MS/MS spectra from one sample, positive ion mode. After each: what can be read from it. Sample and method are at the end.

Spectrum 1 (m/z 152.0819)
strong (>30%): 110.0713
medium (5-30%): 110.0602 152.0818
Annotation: Fragments: 110.0713 C5H8N3+, 110.0602 C6H8NO+. Ion formula C7H10N3O+; adduct and structure open. Possibly formed in the source. RT = 2.2 min

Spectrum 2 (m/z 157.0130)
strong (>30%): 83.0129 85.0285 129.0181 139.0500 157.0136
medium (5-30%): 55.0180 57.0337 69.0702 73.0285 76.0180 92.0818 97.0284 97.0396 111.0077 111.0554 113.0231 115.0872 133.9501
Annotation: Fragment formulas: 129.0181 C5H5O4+, 83.0129 C4H3O2+. Ion formula C6H5O5+; adduct and structure open. RT = 2.3 min.
Ranked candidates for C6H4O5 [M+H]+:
- (5-hydroxy-4-oxopyran-2-yl) formate, O=COc1cc(=O)c(O)co1, p=13%
- 5-acetyloxolane-2,3,4-trione, CC(=O)C1OC(=O)C(=O)C1=O, p=4%
- none of these, p=83%

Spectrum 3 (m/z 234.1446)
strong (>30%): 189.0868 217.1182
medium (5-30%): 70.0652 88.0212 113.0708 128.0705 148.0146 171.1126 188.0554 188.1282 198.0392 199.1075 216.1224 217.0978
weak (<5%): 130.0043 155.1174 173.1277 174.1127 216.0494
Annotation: Main product ions: 217.1182 C9H17N2O4+, 199.1075 C9H15N2O3+, 189.0868 C7H13N2O4+. Ion formula C9H20N3O4+; adduct and structure open. RT = 2.3 min

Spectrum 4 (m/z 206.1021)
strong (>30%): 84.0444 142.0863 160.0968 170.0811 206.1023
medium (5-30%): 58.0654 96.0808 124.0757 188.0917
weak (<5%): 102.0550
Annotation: Fragment formulas: 170.0811 C8H12NO3+, 160.0968 C7H14NO3+, 142.0863 C7H12NO2+. C8H16NO5+; most likely C8H15NO5 as [M+H]+. No structure assigned. RT = 2.3 min

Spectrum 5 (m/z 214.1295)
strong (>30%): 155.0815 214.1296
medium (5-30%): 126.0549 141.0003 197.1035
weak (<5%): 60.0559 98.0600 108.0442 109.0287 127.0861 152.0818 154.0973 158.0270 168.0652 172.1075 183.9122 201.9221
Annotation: Assigned ions: 197.1035 C8H13N4O2+, 155.0815 C7H11N2O2+, 126.0549 C6H8NO2+, 108.0442 C6H6NO+. C8H16N5O2+; most likely C8H15N5O2 as [M+H]+. No structure assigned. RT = 2.4 min.
Ranked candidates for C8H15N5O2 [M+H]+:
- 2-[3-[(2S)-3,6-dioxopiperazin-2-yl]propyl]guanidine, NC(N)=NCCCC1NC(=O)CNC1=O, p=43%
- CC1(C)C(=O)NC(=O)N1CCN=C(N)N, p=3%
- CN1C(=O)CNC(=O)C1CCN=C(N)N (in silico), p=3%
- none of these, p=51%

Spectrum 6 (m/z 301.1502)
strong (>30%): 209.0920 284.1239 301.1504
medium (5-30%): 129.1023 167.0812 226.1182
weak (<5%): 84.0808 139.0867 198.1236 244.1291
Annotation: Main product ions: 284.1239 C12H18N3O5+, 226.1182 C10H16N3O3+, 209.0920 C10H13N2O3+, 167.0812 C8H11N2O2+, 139.0867 C7H11N2O+, 129.1023 C6H13N2O+. Ion formula C12H21N4O5+; adduct and structure open. RT = 2.3 min

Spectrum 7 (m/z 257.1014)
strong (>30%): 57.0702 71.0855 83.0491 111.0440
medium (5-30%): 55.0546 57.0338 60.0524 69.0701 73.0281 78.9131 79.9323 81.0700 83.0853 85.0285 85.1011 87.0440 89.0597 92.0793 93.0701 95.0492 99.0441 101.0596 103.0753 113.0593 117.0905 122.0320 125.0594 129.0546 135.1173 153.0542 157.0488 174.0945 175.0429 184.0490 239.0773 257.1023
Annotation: Ion formula C12H17O6+; adduct and structure open. This ion alone may not settle the call. RT = 2.3 min

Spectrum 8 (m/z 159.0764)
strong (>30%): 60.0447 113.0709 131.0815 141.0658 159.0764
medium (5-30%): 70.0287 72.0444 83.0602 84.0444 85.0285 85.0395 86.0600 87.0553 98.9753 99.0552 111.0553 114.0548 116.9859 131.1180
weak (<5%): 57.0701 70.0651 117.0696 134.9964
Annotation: Assigned ions: 141.0658 C6H9N2O2+, 131.0815 C5H11N2O2+, 113.0709 C5H9N2O+, 111.0553 C5H7N2O+, 99.0552 C4H7N2O+, 60.0447 C2H6NO+. Ion formula C6H11N2O3+; adduct and structure open. RT = 2.2 min

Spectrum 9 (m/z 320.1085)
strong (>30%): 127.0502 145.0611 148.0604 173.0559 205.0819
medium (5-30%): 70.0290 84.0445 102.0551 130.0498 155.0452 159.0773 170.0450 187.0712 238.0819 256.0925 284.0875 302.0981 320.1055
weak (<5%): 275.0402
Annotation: C11H18N3O8+; most likely C11H17N3O8 as [M+H]+. No structure assigned. RT = 2.4 min.
Ranked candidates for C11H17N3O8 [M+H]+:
- Asp-Gly-Glu, NC(CC(=O)O)C(=O)NCC(=O)NC(CCC(=O)O)C(=O)O, p=26%
- NC(CC(=O)NCC(=O)NC(CCC(=O)O)C(=O)O)C(=O)O (in silico), p=4%
- none of these, p=70%

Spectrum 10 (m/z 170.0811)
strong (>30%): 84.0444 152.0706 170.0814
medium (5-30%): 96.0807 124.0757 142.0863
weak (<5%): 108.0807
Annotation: Ion formula C8H12NO3+; adduct and structure open. RT = 2.3 min

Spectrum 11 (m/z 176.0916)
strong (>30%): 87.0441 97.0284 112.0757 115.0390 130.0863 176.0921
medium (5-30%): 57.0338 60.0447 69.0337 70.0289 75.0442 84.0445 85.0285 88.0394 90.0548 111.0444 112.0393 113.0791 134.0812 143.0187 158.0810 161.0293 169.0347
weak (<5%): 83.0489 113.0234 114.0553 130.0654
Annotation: Main product ions: 115.0390 C5H7O3+, 112.0757 C6H10NO+. C7H14NO4+; most likely C7H13NO4 as [M+H]+. No structure assigned. RT = 2.3 min

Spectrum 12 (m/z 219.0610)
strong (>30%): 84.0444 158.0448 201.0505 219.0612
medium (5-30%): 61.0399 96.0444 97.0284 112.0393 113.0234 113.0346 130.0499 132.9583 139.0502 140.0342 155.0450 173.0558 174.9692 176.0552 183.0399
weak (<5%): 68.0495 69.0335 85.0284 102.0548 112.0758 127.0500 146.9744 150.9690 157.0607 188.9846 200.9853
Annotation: Fragment formulas: 201.0505 C7H9N2O5+, 176.0552 C6H10NO5+, 158.0448 C6H8NO4+, 155.0450 C6H7N2O3+, 130.0499 C5H8NO3+, 84.0444 C4H6NO+. C7H11N2O6+; most likely C7H10N2O6 as [M+H]+. No structure assigned. RT = 2.2 min.
Ranked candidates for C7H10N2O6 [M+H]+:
- 6,7,8,9-tetrahydroxy-1,3-diazaspiro[4.4]nonane-2,4-dione, O=C1NC(=O)C2(N1)C(O)C(O)C(O)C2O, p=5%
- 8,9,10-trihydroxy-6-oxa-1,3-diazaspiro[4.5]decane-2,4-dione, O=C1NC(=O)C2(N1)OCC(O)C(O)C2O, p=4%
- 6,7,10-trihydroxy-8-oxa-1,3-diazaspiro[4.5]decane-2,4-dione, O=C1NC(=O)C2(N1)C(O)COC(O)C2O, p=3%
- none of these, p=88%

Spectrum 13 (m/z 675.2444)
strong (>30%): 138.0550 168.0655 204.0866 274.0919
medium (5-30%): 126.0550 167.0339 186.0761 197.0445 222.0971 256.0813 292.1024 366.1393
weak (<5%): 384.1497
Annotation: Main product ions: 274.0919 C11H16NO7+, 204.0866 C8H14NO5+, 168.0655 C8H10NO3+. [M+H]+ of C25H42N2O19: 3'-SLN, CC(=O)NC1C(O)OC(CO)C(OC2OC(CO)C(O)C(OC3(C(=O)O)CC(O)C(NC(C)=O)C(C(O)C(O)CO)O3)C2O)C1O, or an isomer much like it. RT = 2.2 min

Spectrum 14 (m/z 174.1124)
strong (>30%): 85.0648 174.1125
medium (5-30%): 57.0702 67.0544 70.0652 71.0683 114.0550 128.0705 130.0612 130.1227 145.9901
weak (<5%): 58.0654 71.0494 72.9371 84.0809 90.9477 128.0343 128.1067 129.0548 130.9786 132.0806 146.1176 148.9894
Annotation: Assigned ions: 114.0550 C5H8NO2+, 85.0648 C5H9O+. Ion formula C8H16NO3+; adduct and structure open. RT = 2.4 min

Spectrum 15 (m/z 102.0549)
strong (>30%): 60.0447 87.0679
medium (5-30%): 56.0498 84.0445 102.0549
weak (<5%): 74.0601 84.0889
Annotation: Assigned ions: 60.0447 C2H6NO+, 56.0498 C3H6N+. Ion formula C4H8NO2+; adduct and structure open. RT = 2.3 min

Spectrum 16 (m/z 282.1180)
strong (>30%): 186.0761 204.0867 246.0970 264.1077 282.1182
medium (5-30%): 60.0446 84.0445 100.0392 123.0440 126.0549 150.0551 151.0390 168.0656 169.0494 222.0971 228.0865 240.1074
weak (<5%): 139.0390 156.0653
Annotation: Fragment formulas: 264.1077 C10H18NO7+, 186.0761 C8H12NO4+. C10H20NO8+; most likely C10H19NO8 as [M+H]+. No structure assigned. RT = 2.3 min.
Ranked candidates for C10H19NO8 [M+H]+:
- 4-acetamido-3,5,6,7,8-pentahydroxyoctanoic acid, CC(=O)NC(C(O)CC(=O)O)C(O)C(O)C(O)CO, p=18%
- none of these, p=82%

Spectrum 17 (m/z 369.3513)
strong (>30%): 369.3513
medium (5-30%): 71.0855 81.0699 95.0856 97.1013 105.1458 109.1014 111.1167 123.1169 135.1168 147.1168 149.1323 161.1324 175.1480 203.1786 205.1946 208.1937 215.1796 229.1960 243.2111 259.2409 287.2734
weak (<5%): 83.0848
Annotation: Ion formula C27H45+; adduct and structure open. RT = 2.4 min

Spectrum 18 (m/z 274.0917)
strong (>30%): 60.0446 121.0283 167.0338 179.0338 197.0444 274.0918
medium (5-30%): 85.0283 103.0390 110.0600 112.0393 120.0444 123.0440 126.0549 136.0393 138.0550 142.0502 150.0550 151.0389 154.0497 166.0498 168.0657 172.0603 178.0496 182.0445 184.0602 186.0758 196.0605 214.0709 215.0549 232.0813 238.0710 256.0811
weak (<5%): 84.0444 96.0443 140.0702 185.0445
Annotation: Main product ions: 197.0444 C9H9O5+, 196.0605 C9H10NO4+, 179.0338 C9H7O4+, 167.0338 C8H7O4+, 121.0283 C7H5O2+, 60.0446 C2H6NO+. Ion formula C11H16NO7+; adduct and structure open. RT = 2.4 min

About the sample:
Organism: Homo sapiens
Method: LC-MS/MS positive, data-dependent MS2 setting IE0
Material: meconium
Project: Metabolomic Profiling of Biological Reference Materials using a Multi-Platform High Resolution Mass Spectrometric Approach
